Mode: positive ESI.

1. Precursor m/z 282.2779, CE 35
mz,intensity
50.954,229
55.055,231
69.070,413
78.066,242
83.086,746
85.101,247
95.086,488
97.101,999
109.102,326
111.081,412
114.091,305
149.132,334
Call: Composition C18H36NO+; not identified further. RT = 23.5 min.
Peak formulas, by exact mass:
  149.132 = C11H17+ (loss of C7H19NO)
  114.091 = C6H12NO+ (loss of C12H24)
  111.081 = C7H11O+ (loss of C11H25N)
  109.102 = C8H13+ (loss of C10H23NO)
  97.101 = C7H13+ (loss of C11H23NO)
  95.086 = C7H11+ (loss of C11H25NO)
  85.101 = C6H13+ (loss of C12H23NO)
  83.086 = C6H11+ (loss of C12H25NO)
  69.070 = C5H9+
  55.055 = C4H7+

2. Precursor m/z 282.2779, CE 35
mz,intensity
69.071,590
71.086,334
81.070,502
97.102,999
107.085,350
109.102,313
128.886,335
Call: Composition C18H36NO+; not identified further. RT = 24.0 min.
Peak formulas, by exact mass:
  109.102 = C8H13+ (loss of C10H23NO)
  107.085 = C8H11+ (loss of C10H25NO)
  97.102 = C7H13+ (loss of C11H23NO)
  81.070 = C6H9+
  71.086 = C5H11+
  69.071 = C5H9+

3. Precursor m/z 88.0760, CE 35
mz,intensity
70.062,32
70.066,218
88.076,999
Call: Composition C4H10NO+; not identified further. RT = 24.7 min.
Peak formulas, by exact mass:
  88.076 = C4H10NO+ precursor
  70.066 = C4H8N+ (loss of H2O)

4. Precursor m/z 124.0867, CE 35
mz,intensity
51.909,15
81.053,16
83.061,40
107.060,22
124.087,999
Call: Composition C6H10N3+; not identified further. RT = 24.9 min.
Peak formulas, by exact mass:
  124.087 = C6H10N3+ precursor
  107.060 = C6H7N2+ (loss of NH3)
  83.061 = C4H7N2+ (loss of C2H3N)

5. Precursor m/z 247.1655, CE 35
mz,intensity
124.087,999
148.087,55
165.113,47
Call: Composition C12H19N6+; not identified further. This ion alone may not settle the call. RT = 26.2 min.
Peak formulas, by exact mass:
  165.113 = C8H13N4+ (loss of C4H6N2)
  148.087 = C8H10N3+ (loss of C4H9N3)
  124.087 = C6H10N3+ (loss of C6H9N3)

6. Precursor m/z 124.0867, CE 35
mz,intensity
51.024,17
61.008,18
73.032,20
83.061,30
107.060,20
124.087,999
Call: Composition C6H10N3+; not identified further. RT = 26.8 min.
Peak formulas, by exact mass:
  124.087 = C6H10N3+ precursor
  107.060 = C6H7N2+ (loss of NH3)
  83.061 = C4H7N2+ (loss of C2H3N)
  51.024 = C4H3+ (loss of C2H7N3)

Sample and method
Sample origin: Mus musculus
Acquired on: Thermo Q Exactive Orbitrap
Time: embryonic day 10
Genotype: wild type dam
Treatment: 13C-glucose infusion of dam for 3 hours
Material: fetal brain
Health: normal pregnancy (euglycemic)
Project: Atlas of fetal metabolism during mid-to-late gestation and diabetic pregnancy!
